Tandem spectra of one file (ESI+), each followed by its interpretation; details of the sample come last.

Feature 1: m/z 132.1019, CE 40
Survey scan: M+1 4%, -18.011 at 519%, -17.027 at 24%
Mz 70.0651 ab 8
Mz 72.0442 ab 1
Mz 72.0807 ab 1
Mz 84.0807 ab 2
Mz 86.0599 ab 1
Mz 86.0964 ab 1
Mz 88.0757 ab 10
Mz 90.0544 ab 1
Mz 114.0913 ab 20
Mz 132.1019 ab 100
Level 3: C6H13NO2 | [M+H]+ | 4-(2-Hydroxyethyl)morpholine or isomer | OCCN1CCOCC1. Retention time: 21.7 min.
Fragment ions: m/z 70.0651 C4H8N+; m/z 84.0807 C5H10N+; m/z 86.0964 C5H12N+; m/z 88.0757 C4H10NO+; m/z 114.0913 C6H12NO+; m/z 132.1019 precursor

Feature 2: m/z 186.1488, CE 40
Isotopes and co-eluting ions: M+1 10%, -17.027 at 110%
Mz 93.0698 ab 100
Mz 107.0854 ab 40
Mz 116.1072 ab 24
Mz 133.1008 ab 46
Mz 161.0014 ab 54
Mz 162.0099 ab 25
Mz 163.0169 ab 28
The ion is C10H20NO2+. Retention time: 21.7 min.
Fragment ions: m/z 93.0698 C7H9+; m/z 107.0854 C8H11+; m/z 116.1072 C6H14NO+; m/z 133.1008 C10H13+

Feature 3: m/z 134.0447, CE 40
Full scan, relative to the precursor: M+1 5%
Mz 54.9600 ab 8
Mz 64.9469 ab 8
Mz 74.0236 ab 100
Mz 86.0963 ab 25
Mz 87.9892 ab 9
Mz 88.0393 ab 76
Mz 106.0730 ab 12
Aspartic acid, NC(CC(=O)O)C(=O)O; C4H7NO4, [M+H]+. No standard was run. Class: Carboxylic acids and derivatives. Retention time: 21.7 min.
Structure candidates for C4H7NO4 [M+H]+, most likely first: Aspartic acid, NC(CC(=O)O)C(=O)O 95%; other 5%
Fragment ions: m/z 74.0236 C2H4NO2+; m/z 88.0393 C3H6NO2+

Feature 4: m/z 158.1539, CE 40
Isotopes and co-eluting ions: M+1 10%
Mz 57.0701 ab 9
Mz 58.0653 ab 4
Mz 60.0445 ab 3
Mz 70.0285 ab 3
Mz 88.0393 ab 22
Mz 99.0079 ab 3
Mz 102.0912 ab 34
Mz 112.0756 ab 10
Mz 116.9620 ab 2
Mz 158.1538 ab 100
The ion is C9H20NO+. Retention time: 21.7 min.
Structure candidates for C9H19NO [M+H]+, most likely first: N,N-dibutylformamide, CCCCN(C=O)CCCC 14%; other 86%
Fragment ions: m/z 57.0701 C4H9+; m/z 58.0653 C3H8N+; m/z 60.0445 C2H6NO+; m/z 102.0912 C5H12NO+; m/z 158.1538 precursor

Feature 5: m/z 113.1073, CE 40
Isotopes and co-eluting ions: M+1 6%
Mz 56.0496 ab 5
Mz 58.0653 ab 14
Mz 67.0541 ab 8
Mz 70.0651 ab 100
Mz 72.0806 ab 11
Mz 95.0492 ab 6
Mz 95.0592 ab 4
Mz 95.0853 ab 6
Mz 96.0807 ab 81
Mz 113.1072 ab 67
The ion is C6H13N2+. Retention time: 21.7 min.
Fragment ions: m/z 56.0496 C3H6N+; m/z 58.0653 C3H8N+; m/z 67.0541 C5H7+; m/z 70.0651 C4H8N+; m/z 72.0806 C4H10N+; m/z 96.0807 C6H10N+; m/z 113.1072 precursor

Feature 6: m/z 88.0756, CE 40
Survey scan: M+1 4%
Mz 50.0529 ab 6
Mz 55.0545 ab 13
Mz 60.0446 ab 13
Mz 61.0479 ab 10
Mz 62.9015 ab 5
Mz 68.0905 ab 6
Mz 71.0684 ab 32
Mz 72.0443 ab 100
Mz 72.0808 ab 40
The ion is C4H10NO+. May be an in-source fragment. Retention time: 21.7 min.
Fragment ions: m/z 60.0446 C2H6NO+; m/z 72.0443 C3H6NO+

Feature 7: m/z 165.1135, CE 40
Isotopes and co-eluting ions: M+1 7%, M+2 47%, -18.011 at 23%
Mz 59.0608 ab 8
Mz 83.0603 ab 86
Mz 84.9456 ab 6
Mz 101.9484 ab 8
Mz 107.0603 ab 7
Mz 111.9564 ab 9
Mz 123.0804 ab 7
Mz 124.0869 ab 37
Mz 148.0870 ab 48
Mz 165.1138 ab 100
The ion is C8H13N4+. Retention time: 21.7 min.
Fragment ions: m/z 59.0608 C2H7N2+; m/z 83.0603 C4H7N2+; m/z 107.0603 C6H7N2+; m/z 124.0869 C6H10N3+; m/z 148.0870 C8H10N3+; m/z 165.1138 precursor

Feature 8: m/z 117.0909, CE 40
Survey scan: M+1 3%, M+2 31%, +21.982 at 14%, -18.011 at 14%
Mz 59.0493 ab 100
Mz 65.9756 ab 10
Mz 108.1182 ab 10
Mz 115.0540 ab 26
The ion is C6H13O2+. Retention time: 21.7 min.
Fragment ions: m/z 59.0493 C3H7O+

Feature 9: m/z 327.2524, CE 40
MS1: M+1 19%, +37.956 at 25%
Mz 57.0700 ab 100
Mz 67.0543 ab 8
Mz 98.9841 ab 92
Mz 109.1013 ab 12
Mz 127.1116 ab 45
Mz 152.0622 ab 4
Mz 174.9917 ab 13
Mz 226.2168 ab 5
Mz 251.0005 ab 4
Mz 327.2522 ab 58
The ion is C19H35O4+. May be an in-source fragment. Retention time: 21.7 min.
Fragment ions: m/z 57.0700 C4H9+; m/z 67.0543 C5H7+; m/z 109.1013 C8H13+; m/z 127.1116 C8H15O+; m/z 327.2522 precursor

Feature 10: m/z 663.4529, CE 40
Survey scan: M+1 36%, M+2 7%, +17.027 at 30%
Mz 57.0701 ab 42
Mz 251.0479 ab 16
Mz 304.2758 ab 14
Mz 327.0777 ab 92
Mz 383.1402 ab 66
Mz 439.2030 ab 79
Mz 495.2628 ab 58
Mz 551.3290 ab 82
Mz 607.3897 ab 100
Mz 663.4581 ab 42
Best formula C42H63O4P as [M+H]+; not identified further. Retention time: 21.7 min.
Fragment ions: m/z 57.0701 C4H9+; m/z 304.2758 C21H36O+•; m/z 327.0777 C18H16O4P+; m/z 383.1402 C22H24O4P+; m/z 439.2030 C26H32O4P+; m/z 551.3290 C34H48O4P+; m/z 607.3897 C38H56O4P+; m/z 663.4581 precursor

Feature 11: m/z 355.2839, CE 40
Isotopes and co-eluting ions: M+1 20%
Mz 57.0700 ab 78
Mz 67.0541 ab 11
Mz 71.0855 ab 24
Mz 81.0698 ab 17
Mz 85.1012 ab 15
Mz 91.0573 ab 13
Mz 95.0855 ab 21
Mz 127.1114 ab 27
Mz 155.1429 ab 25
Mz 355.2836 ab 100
The ion is C21H39O4+. May be an in-source fragment. Retention time: 21.7 min.
Fragment ions: m/z 57.0700 C4H9+; m/z 67.0541 C5H7+; m/z 71.0855 C5H11+; m/z 81.0698 C6H9+; m/z 85.1012 C6H13+; m/z 95.0855 C7H11+; m/z 127.1114 C8H15O+; m/z 155.1429 C10H19O+; m/z 355.2836 precursor

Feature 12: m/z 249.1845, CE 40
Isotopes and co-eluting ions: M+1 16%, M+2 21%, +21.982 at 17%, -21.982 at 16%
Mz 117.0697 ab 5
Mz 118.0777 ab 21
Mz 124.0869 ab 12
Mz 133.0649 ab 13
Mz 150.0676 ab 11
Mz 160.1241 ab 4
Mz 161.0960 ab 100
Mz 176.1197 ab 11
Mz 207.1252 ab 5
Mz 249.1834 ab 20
The ion is C16H25O2+. Class: Organooxygen compounds. Retention time: 21.7 min.
Fragment ions: m/z 117.0697 C9H9+; m/z 118.0777 C9H10+•; m/z 133.0649 C9H9O+; m/z 150.0676 C9H10O2+•; m/z 161.0960 C11H13O+; m/z 176.1197 C12H16O+•; m/z 249.1834 precursor

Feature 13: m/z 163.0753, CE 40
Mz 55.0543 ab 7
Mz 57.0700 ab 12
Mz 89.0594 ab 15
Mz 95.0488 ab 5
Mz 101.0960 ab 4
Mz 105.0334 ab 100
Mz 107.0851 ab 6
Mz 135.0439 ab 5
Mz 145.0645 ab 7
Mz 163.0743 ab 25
The ion is C10H11O2+. Retention time: 21.7 min.
Structure candidates for C10H10O2 [M+H]+, most likely first: Benzoylacetone, CC(=O)CC(=O)c1ccccc1 18%; other 82%
Fragment ions: m/z 55.0543 C4H7+; m/z 95.0488 C6H7O+; m/z 105.0334 C7H5O+; m/z 107.0851 C8H11+; m/z 135.0439 C8H7O2+; m/z 145.0645 C10H9O+; m/z 163.0743 precursor

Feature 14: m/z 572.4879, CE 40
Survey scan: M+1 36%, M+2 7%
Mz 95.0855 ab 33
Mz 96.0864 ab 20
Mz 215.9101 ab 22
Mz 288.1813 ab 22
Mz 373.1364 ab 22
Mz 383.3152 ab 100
Level 3: TG 30:0 | C33H62O6 | [M+NH4]+. Sum composition; the individual chains are not resolved. Retention time: 21.7 min.
Fragment ions: m/z 95.0855 C7H11+; m/z 383.3152 C23H43O4+

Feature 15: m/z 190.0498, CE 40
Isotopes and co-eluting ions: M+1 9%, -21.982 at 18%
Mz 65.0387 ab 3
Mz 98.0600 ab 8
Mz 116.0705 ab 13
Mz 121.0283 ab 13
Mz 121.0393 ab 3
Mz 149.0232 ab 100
Best ion formula, uncertain: C10H8NO3+. Retention time: 21.7 min.
Fragment ions: m/z 121.0283 C7H5O2+; m/z 149.0232 C8H5O3+

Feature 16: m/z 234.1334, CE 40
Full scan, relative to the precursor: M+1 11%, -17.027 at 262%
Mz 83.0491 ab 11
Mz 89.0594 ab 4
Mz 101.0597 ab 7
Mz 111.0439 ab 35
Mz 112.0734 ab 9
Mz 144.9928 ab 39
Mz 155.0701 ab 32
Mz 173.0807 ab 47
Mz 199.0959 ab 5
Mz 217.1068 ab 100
The ion is C10H20NO5+. Retention time: 21.7 min.
Fragment ions: m/z 83.0491 C5H7O+; m/z 89.0594 C4H9O2+; m/z 101.0597 C5H9O2+; m/z 111.0439 C6H7O2+; m/z 155.0701 C8H11O3+; m/z 173.0807 C8H13O4+; m/z 199.0959 C10H15O4+; m/z 217.1068 C10H17O5+

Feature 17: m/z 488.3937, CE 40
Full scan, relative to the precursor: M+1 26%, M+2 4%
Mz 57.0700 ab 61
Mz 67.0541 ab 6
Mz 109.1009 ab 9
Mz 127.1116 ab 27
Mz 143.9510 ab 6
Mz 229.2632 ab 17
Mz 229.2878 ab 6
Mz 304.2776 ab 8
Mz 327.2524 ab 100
Best ion formula, uncertain: C27H54NO6+. Retention time: 21.7 min.
Fragment ions: m/z 57.0700 C4H9+; m/z 67.0541 C5H7+; m/z 109.1009 C8H13+; m/z 127.1116 C8H15O+; m/z 327.2524 C19H35O4+

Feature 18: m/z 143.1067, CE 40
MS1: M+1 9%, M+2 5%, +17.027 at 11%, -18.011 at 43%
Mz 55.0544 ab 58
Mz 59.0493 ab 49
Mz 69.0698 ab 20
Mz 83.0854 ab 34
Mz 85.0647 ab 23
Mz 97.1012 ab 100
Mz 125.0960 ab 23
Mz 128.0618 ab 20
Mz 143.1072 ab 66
Ion C8H15O2+, likely [M+H]+ of C8H14O2; structure open. Retention time: 21.7 min.
Fragment ions: m/z 55.0544 C4H7+; m/z 59.0493 C3H7O+; m/z 69.0698 C5H9+; m/z 83.0854 C6H11+; m/z 85.0647 C5H9O+; m/z 97.1012 C7H13+; m/z 125.0960 C8H13O+; m/z 143.1072 precursor

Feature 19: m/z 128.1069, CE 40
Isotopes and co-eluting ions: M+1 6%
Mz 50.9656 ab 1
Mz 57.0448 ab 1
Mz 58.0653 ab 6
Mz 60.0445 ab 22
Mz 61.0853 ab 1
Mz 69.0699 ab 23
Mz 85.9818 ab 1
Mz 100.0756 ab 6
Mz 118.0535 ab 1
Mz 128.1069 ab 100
The ion is C7H14NO+. Retention time: 21.7 min.
Structure candidates for C7H13NO [M+H]+, most likely first: N-cyclopentylacetamide, CC(=O)NC1CCCC1 17%; 2,4,4-trimethyl-5,6-dihydro-1,3-oxazine, CC1=NC(C)(C)CCO1 4%; other 79%
Fragment ions: m/z 58.0653 C3H8N+; m/z 60.0445 C2H6NO+; m/z 69.0699 C5H9+; m/z 100.0756 C5H10NO+; m/z 128.1069 precursor

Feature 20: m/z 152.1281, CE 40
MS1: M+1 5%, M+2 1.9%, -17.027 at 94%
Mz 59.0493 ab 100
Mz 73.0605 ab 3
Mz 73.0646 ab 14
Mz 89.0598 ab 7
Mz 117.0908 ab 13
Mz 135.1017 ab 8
Ion C6H18NO3+, likely [M+NH4]+ of C6H14O3; structure open. Class: Organooxygen compounds. Retention time: 21.7 min.
Fragment ions: m/z 59.0493 C3H7O+; m/z 73.0646 C4H9O+; m/z 89.0598 C4H9O2+; m/z 117.0908 C6H13O2+; m/z 135.1017 C6H15O3+

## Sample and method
MS platform: Thermo Q Exactive HF-X Orbitrap
Method: data-dependent MS/MS, positive mode
Run type: pooled QC
Sample: chromatography: HILIC; SeQuant ZIC- pHILIC (150 x 2.1mm,5um); material: Brain
Study: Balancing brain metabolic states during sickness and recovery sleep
